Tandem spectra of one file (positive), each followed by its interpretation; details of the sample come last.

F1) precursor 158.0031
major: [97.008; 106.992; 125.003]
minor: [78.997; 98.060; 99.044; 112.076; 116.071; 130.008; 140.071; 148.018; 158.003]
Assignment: Not annotated. Elutes at 64 s.

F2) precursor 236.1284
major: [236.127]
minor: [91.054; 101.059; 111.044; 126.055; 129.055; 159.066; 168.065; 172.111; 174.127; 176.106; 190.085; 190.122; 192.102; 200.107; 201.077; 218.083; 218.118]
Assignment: Main product ions: 218.118 C13H16NO2+, 91.054 C7H7+. Ion formula C13H18NO3+; adduct and structure open. Elutes at 62 s.

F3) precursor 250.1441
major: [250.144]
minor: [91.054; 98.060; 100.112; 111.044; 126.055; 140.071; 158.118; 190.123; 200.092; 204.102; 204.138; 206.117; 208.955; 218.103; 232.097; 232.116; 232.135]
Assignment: Fragments: 158.118 C8H16NO2+, 100.112 C6H14N+, 91.054 C7H7+. Ion formula C14H20NO3+; adduct and structure open. Elutes at 62 s.

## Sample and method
Source given for the study: environmental samples
Mass spectrometer: Q Exactive
Study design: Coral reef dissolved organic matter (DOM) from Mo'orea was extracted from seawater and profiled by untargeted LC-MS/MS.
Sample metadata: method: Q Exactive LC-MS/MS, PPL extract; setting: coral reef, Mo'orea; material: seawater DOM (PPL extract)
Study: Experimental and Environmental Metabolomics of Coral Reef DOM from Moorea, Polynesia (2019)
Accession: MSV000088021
